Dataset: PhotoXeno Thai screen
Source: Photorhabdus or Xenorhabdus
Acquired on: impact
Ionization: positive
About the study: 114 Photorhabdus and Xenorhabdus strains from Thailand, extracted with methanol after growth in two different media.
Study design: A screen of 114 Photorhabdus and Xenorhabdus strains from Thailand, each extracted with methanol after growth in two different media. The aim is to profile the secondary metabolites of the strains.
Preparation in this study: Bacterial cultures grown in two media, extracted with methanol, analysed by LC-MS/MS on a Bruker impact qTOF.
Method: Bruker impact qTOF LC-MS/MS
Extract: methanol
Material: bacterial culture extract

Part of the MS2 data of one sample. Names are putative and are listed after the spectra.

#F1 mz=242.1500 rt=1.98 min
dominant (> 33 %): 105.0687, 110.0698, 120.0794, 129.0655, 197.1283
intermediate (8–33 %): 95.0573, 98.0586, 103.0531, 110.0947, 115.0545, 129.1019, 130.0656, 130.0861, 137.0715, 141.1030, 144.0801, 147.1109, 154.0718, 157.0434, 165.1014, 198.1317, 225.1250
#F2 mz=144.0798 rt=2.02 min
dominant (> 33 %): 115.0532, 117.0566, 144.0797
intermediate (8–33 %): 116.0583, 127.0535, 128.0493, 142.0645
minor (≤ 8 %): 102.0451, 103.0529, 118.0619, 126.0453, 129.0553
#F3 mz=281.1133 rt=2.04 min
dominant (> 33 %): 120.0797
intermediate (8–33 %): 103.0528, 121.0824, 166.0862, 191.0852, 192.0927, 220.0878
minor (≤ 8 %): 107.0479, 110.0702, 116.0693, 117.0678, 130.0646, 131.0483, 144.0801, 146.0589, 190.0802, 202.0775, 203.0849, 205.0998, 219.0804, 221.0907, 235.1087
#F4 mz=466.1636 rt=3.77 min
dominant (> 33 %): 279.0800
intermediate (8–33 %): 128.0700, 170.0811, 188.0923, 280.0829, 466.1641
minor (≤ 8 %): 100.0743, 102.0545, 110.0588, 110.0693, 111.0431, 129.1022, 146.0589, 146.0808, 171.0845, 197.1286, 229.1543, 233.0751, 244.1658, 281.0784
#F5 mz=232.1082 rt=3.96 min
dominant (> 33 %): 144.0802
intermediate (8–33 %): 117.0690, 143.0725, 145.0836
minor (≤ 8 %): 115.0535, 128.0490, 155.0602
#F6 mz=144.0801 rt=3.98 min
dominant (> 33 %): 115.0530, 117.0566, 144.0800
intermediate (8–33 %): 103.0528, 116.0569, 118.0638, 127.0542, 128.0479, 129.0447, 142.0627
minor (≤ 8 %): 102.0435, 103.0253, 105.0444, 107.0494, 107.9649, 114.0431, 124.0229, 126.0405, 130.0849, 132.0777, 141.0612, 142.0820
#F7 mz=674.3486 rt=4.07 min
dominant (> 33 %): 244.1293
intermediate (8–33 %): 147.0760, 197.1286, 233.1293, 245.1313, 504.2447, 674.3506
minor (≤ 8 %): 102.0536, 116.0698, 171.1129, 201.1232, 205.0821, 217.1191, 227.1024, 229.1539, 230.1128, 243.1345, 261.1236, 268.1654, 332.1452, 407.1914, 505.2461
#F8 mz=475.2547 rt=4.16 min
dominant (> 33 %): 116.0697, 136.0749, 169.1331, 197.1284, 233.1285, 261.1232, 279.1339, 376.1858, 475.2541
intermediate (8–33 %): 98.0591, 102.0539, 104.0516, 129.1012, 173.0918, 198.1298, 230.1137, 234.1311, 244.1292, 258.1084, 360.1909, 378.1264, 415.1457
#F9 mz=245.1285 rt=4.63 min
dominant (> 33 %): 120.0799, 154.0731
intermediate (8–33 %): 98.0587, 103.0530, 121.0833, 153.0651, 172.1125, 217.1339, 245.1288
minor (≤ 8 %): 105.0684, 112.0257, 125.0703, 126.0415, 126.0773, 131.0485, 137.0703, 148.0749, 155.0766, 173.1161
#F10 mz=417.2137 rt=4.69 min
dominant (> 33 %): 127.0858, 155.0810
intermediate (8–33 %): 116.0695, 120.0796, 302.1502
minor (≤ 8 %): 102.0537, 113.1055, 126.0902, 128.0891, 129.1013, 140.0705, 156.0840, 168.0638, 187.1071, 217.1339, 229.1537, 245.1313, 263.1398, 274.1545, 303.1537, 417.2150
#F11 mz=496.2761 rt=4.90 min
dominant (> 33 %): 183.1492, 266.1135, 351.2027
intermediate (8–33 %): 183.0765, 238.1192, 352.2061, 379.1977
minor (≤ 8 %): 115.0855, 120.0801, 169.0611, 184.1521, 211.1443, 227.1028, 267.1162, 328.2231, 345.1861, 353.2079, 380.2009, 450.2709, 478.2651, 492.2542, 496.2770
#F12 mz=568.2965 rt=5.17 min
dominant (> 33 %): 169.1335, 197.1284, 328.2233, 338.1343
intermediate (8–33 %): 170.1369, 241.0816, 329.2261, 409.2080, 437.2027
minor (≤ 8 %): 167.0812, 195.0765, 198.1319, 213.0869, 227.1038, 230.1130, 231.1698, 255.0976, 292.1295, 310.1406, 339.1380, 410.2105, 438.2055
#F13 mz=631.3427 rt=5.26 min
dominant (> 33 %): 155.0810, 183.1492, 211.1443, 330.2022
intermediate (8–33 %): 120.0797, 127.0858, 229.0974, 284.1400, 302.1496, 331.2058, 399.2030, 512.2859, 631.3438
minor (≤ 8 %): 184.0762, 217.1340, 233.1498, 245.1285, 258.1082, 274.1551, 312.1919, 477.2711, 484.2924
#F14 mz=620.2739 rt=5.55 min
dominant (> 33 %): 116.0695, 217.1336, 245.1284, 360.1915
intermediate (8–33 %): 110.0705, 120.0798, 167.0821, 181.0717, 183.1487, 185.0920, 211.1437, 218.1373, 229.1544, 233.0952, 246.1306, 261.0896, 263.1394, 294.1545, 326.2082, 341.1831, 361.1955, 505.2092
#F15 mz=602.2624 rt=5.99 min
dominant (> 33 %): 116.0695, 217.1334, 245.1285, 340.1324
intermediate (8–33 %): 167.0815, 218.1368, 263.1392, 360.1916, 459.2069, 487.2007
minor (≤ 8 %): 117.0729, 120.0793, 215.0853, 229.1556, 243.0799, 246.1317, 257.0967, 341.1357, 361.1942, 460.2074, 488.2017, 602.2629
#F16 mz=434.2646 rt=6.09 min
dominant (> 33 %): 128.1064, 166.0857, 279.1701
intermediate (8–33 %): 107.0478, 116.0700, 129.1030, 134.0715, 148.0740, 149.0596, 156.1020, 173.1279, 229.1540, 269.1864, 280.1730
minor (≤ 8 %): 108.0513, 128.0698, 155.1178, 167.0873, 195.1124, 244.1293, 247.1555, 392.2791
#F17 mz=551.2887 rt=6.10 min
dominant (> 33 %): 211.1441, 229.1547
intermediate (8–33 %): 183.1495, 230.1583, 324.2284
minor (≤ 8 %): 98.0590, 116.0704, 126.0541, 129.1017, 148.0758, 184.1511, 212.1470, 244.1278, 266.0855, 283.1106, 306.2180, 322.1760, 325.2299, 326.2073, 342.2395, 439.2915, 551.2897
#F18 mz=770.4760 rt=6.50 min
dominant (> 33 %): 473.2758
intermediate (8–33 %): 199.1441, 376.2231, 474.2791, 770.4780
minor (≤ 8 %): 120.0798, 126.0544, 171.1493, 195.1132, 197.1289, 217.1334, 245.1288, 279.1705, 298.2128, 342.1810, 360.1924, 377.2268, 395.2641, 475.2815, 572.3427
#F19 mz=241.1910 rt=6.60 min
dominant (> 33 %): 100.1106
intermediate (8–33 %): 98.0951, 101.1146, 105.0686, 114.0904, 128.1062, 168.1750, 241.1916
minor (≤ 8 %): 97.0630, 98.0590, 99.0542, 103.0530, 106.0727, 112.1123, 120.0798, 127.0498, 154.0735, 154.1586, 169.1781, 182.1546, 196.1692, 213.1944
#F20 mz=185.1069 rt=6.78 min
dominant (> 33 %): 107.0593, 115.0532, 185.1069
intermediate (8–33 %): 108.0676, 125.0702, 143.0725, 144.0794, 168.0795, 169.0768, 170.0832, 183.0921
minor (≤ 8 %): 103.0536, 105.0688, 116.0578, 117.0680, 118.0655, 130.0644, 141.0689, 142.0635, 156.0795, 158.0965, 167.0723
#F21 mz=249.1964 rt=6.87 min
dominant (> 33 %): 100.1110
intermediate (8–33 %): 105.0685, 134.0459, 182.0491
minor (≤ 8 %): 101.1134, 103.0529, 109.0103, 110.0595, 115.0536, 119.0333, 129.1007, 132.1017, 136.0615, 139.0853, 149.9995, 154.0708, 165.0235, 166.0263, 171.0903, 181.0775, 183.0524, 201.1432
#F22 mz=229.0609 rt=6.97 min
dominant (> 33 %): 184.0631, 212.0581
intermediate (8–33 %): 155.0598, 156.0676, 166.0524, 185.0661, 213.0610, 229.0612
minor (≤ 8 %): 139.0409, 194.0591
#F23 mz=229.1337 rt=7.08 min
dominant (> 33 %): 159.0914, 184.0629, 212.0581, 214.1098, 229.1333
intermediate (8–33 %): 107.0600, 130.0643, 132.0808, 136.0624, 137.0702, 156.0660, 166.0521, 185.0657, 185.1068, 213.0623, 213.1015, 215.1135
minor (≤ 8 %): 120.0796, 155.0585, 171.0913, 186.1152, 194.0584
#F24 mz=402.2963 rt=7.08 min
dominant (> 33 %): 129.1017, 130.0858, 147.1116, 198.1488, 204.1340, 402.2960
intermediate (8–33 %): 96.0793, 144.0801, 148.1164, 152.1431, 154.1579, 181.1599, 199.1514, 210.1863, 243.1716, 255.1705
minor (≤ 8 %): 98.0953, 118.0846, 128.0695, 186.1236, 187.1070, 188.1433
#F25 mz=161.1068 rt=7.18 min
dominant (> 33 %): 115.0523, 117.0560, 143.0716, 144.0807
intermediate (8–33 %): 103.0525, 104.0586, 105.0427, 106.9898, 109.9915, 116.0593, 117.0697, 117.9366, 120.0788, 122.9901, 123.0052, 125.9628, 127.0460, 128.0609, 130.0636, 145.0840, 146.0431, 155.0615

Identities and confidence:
F1 (242.1500): Best ion formula, uncertain: C11H20N3O3+. This ion alone may not settle the call.
Peaks:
197.1283 C10H17N2O2+
165.1014 C9H13N2O+
154.0718 C7H10N2O2+•
147.1109 C6H15N2O2+
144.0801 C10H10N+
130.0861 C6H12NO2+
129.0655 C5H9N2O2+
120.0794 C8H10N+
115.0545 C9H7+
110.0947 C7H12N+
110.0698 C5H8N3+
105.0687 C8H9+
103.0531 C8H7+
98.0586 C5H8NO+
F2 (144.0798): Ion formula C10H10N+; adduct and structure open. Class: Indoles and derivatives. May be an in-source fragment of F1.
Peaks:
144.0797 C10H10N+ (precursor)
128.0493 C9H6N+
127.0535 C10H7+
117.0566 C8H7N+•
115.0532 C9H7+
103.0529 C8H7+
F3 (281.1133): Likely formula C13H16N2O5 ([M+H]+, ion C13H17N2O5+).
Peaks:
166.0862 C9H12NO2+
120.0797 C8H10N+
116.0693 C5H10NO2+
103.0528 C8H7+
F4 (466.1636): No confident match or formula.
F5 (232.1082): Level 4: C12H13N3O2 | [M+H]+.
Peaks:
155.0602 C10H7N2+
144.0802 C10H10N+
143.0725 C10H9N+•
117.0690 C9H9+
115.0535 C9H7+
F6 (144.0801): Ion formula C10H10N+; adduct and structure open. Class: Indoles and derivatives.
Peaks:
144.0800 C10H10N+ (precursor)
128.0479 C9H6N+
127.0542 C10H7+
118.0638 C8H8N+
117.0566 C8H7N+•
115.0530 C9H7+
103.0528 C8H7+
F7 (674.3486): Likely formula C32H47N7O9 ([M+H]+, ion C32H48N7O9+).
Possible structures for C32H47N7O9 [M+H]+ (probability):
CC(N)C(=O)NC(C(=O)N1CCCC1C(=O)NC(Cc1ccc(O)cc1)C(=O)N1CCCC1C(=O)NC(CCC(N)=O)C(=O)O)C(C)C: 0.51
something else: 0.49
Peaks:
674.3506 C32H48N7O9+ (precursor)
233.1293 C18H17+
229.1539 C11H21N2O3+
217.1191 C10H13N6+
205.0821 C8H9N6O+
201.1232 C9H17N2O3+
147.0760 C5H11N2O3+
102.0536 C4H8NO2+
F8 (475.2547): Likely formula C24H34N4O6 ([M+H]+, ion C24H35N4O6+). Class: Polypeptides.
Possible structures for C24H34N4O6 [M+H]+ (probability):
CC(C)C(N)C(=O)N1CCCC1C(=O)NC(Cc1ccc(O)cc1)C(=O)N1CCCC1C(=O)O (in silico): 0.23
something else: 0.77
Peaks:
475.2541 C24H35N4O6+ (precursor)
376.1858 C19H26N3O5+
261.1232 C14H17N2O3+
233.1285 C13H17N2O2+
197.1284 C10H17N2O2+
173.0918 C7H13N2O3+
169.1331 C9H17N2O+
136.0749 C8H10NO+
116.0697 C5H10NO2+
102.0539 C4H8NO2+
98.0591 C5H8NO+
F9 (245.1285): Ion formula C14H17N2O2+; adduct and structure open. Class: Carboxylic acids and derivatives.
Peaks:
245.1288 C14H17N2O2+ (precursor)
154.0731 C7H10N2O2+•
153.0651 C7H9N2O2+
148.0749 C9H10NO+
137.0703 C7H9N2O+
131.0485 C9H7O+
125.0703 C6H9N2O+
120.0799 C8H10N+
105.0684 C8H9+
103.0530 C8H7+
98.0587 C5H8NO+
F10 (417.2137): Likely formula C21H28N4O5 ([M+H]+, ion C21H29N4O5+). Class: Polypeptides.
Possible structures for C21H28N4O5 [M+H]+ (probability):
NCC(=O)N1CCCC1C(=O)NC(Cc1ccccc1)C(=O)N1CCCC1C(=O)O (in silico): 0.21
something else: 0.79
Peaks:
417.2150 C21H29N4O5+ (precursor)
155.0810 C7H11N2O2+
140.0705 C7H10NO2+
127.0858 C6H11N2O+
120.0796 C8H10N+
116.0695 C5H10NO2+
113.1055 C6H13N2+
F11 (496.2761): Likely formula C23H37N5O7 ([M+H]+, ion C23H38N5O7+). Class: Polypeptides.
Possible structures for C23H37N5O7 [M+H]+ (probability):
CCC(C)C(NC(=O)C1CCCN1C(=O)CNC(=O)C1CCC(=O)N1)C(=O)NC(C(=O)O)C(C)C (in silico): 0.15
CC(C)CC(NC(=O)C1CCCN1C(=O)CNC(=O)C1CCC(=O)N1)C(=O)NC(C(=O)O)C(C)C (in silico): 0.04
something else: 0.81
Peaks:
496.2770 C23H38N5O7+ (precursor)
183.1492 C10H19N2O+
183.0765 C8H11N2O3+
F12 (568.2965): Likely formula C26H41N5O9 ([M+H]+, ion C26H42N5O9+). Class: Polypeptides.
Possible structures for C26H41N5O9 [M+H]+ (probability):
CC(C)CC(NC(=O)C(NC(=O)C1CCCN1C(=O)C(CCC(=O)O)NC(=O)C1CCC(=O)N1)C(C)C)C(=O)O (in silico): 0.08
CCC(C)C(NC(=O)C(NC(=O)C1CCCN1C(=O)C(CCC(=O)O)NC(=O)C1CCC(=O)N1)C(C)C)C(=O)O (in silico): 0.03
something else: 0.89
Peaks:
255.0976 C11H15N2O5+
241.0816 C10H13N2O5+
231.1698 C11H23N2O3+
230.1130 C9H16N3O4+
213.0869 C9H13N2O4+
197.1284 C10H17N2O2+
169.1335 C9H17N2O+
F13 (631.3427): Likely formula C31H46N6O8 ([M+H]+, ion C31H47N6O8+). Class: Polypeptides.
Peaks:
631.3438 C31H47N6O8+ (precursor)
399.2030 C23H29NO5+•
284.1400 C21H18N+
245.1285 C14H17N2O2+
233.1498 C11H17N6+
183.1492 C10H19N2O+
155.0810 C7H11N2O2+
127.0858 C6H11N2O+
120.0797 C8H10N+
F14 (620.2739): Likely formula C29H41N5O8S ([M+H]+, ion C29H42N5O8S+). Class: Polypeptides.
Possible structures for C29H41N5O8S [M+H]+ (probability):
CSCCC(NC(=O)C(N)CCC(=O)O)C(=O)N1CCCC1C(=O)NC(Cc1ccccc1)C(=O)N1CCCC1C(=O)O (in silico): 0.23
something else: 0.77
Peaks:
505.2092 C24H33N4O6S+
229.1544 C11H21N2O3+
211.1437 C11H19N2O2+
185.0920 C8H13N2O3+
183.1487 C10H19N2O+
181.0717 C7H9N4O2+
120.0798 C8H10N+
116.0695 C5H10NO2+
110.0705 C5H8N3+
F15 (602.2624): Likely formula C29H39N5O7S ([M+H]+, ion C29H40N5O7S+).
Possible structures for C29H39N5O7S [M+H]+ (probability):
CSCCC(NC(=O)C1CCC(=O)N1)C(=O)N1CCCC1C(=O)NC(Cc1ccccc1)C(=O)N1CCCC1C(=O)O (in silico): 0.22
something else: 0.78
Peaks:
602.2629 C29H40N5O7S+ (precursor)
257.0967 C16H17OS+
217.1334 C13H17N2O+
167.0815 C8H11N2O2+
120.0793 C8H10N+
116.0695 C5H10NO2+
F16 (434.2646): Likely formula C23H35N3O5 ([M+H]+, ion C23H36N3O5+). Class: Carboxylic acids and derivatives.
Possible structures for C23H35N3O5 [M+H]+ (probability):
CC(=O)NC(CC(C)C)C(=O)NC(CC(C)C)C(=O)NC(C=O)Cc1ccc(O)cc1 (in silico): 0.13
something else: 0.87
Peaks:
279.1701 C15H23N2O3+
229.1540 C11H21N2O3+
195.1124 C10H15N2O2+
173.1279 C8H17N2O2+
166.0857 C9H12NO2+
156.1020 C8H14NO2+
155.1178 C8H15N2O+
149.0596 C9H9O2+
148.0740 C9H10NO+
128.1064 C7H14NO+
116.0700 C5H10NO2+
107.0478 C7H7O+
F17 (551.2887): Unassigned.
F18 (770.4760): Likely formula C40H63N7O8 ([M+H]+, ion C40H64N7O8+). Class: Polypeptides.
Possible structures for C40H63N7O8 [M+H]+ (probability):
CC(C)CC(NC(=O)C(Cc1ccccc1)NC(=O)C1CCCN1C(=O)C1CCCN1C(=O)C(NC(=O)C(NC(=O)C(N)C(C)C)C(C)C)C(C)C)C(=O)O (in silico): 0.15
something else: 0.85
Peaks:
770.4780 C40H64N7O8+ (precursor)
572.3427 C30H46N5O6+
217.1334 C13H17N2O+
199.1441 C10H19N2O2+
171.1493 C9H19N2O+
120.0798 C8H10N+
F19 (241.1910): Likely formula C13H24N2O2 ([M+H]+, ion C13H25N2O2+). Class: Carboxylic acids and derivatives.
Possible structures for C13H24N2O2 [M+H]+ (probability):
1-methyl-3,6-bis(2-methylpropyl)piperazine-2,5-dione, CC(C)CC1NC(=O)C(CC(C)C)N(C)C1=O: 0.24
3,6-di(butan-2-yl)-1-methylpiperazine-2,5-dione, CCC(C)C1NC(=O)C(C(C)CC)N(C)C1=O: 0.19
CCC(C)C1NC(=O)C(CC(C)C)N(C)C1=O: 0.11
CCC(C)C1C(=O)NC(CC(C)C)C(=O)N1C: 0.10
something else: 0.36
Peaks:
241.1916 C13H25N2O2+ (precursor)
213.1944 C12H25N2O+
154.1586 C10H20N+
128.1062 C7H14NO+
127.0498 C5H7N2O2+
120.0798 C8H10N+
114.0904 C6H12NO+
112.1123 C7H14N+
105.0686 C8H9+
103.0530 C8H7+
100.1106 C6H14N+
98.0951 C6H12N+
F20 (185.1069): Likely formula C12H12N2 ([M+H]+, ion C12H13N2+).
Possible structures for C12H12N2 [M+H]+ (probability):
2-benzyl-5-methylpyrazine, Cc1cnc(Cc2ccccc2)cn1: 0.20
2-benzyl-3-methylpyrazine, Cc1nccnc1Cc1ccccc1: 0.16
2-benzyl-6-methylpyrazine, Cc1cncc(Cc2ccccc2)n1: 0.03
something else: 0.61
Peaks:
185.1069 C12H13N2+ (precursor)
170.0832 C11H10N2+•
168.0795 C12H10N+
167.0723 C12H9N+•
158.0965 C11H12N+
156.0795 C11H10N+
144.0794 C10H10N+
143.0725 C10H9N+•
142.0635 C10H8N+
141.0689 C11H9+
130.0644 C9H8N+
117.0680 C9H9+
115.0532 C9H7+
108.0676 C6H8N2+•
107.0593 C6H7N2+
105.0688 C8H9+
103.0536 C8H7+
F21 (249.1964): Likely formula C15H24N2O ([M+H]+, ion C15H25N2O+).
Peaks:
139.0853 C7H11N2O+
105.0685 C8H9+
103.0529 C8H7+
100.1110 C6H14N+
F22 (229.0609): Likely formula C12H8N2O3 ([M+H]+, ion C12H9N2O3+). Class: Diazanaphthalenes.
Possible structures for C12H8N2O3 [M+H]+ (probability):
1,6-dihydroxyphenazin-5-ium-5-olate, [O-][n+]1c2cccc(O)c2nc2cccc(O)c21: 0.26
3,6-dihydroxyphenazin-5-ium-5-olate, [O-][n+]1c2cc(O)ccc2nc2cccc(O)c21: 0.12
something else: 0.62
Peaks:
229.0612 C12H9N2O3+ (precursor)
212.0581 C12H8N2O2+•
184.0631 C11H8N2O+•
166.0524 C11H6N2+•
156.0676 C10H8N2+•
155.0598 C10H7N2+
F23 (229.1337): Likely formula C14H16N2O ([M+H]+, ion C14H17N2O+).
Possible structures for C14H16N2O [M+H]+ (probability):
Aureusimine B, CC(C)c1ncc(Cc2ccccc2)[nH]c1=O: 0.28
something else: 0.72
Peaks:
229.1333 C14H17N2O+ (precursor)
214.1098 C13H14N2O+•
213.1015 C13H13N2O+
185.1068 C12H13N2+
171.0913 C11H11N2+
159.0914 C10H11N2+
156.0660 C10H8N2+•
155.0585 C10H7N2+
137.0702 C7H9N2O+
136.0624 C7H8N2O+•
132.0808 C9H10N+
130.0643 C9H8N+
120.0796 C8H10N+
107.0600 C6H7N2+
F24 (402.2963): Likely formula C20H39N3O5 ([M+H]+, ion C20H40N3O5+).
Possible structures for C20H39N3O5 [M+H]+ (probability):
CCCCCCCCCC(O)CC(=O)NCC(=O)NC(CCCCN)C(=O)O (in silico): 0.17
something else: 0.83
Peaks:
402.2960 C20H40N3O5+ (precursor)
255.1705 C13H23N2O3+
243.1716 C17H23O+
198.1488 C11H20NO2+
188.1433 C13H18N+
187.1070 C8H15N2O3+
154.1579 C10H20N+
152.1431 C10H18N+
147.1116 C6H15N2O2+
144.0801 C10H10N+
130.0858 C6H12NO2+
128.0695 C6H10NO2+
118.0846 C5H12NO2+
98.0953 C6H12N+
96.0793 C6H10N+
F25 (161.1068): Ion formula C10H13N2+; adduct and structure open. Class: Indoles and derivatives.
Possible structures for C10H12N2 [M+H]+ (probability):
Tryptamine, NCCc1c[nH]c2ccccc12: 0.07
Anatabine, C1=CCC(c2cccnc2)NC1: 0.07
something else: 0.86
Peaks:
144.0807 C10H10N+
143.0716 C10H9N+•
130.0636 C9H8N+
128.0609 C10H8+•
120.0788 C8H10N+
117.0697 C9H9+
117.0560 C8H7N+•
115.0523 C9H7+
103.0525 C8H7+
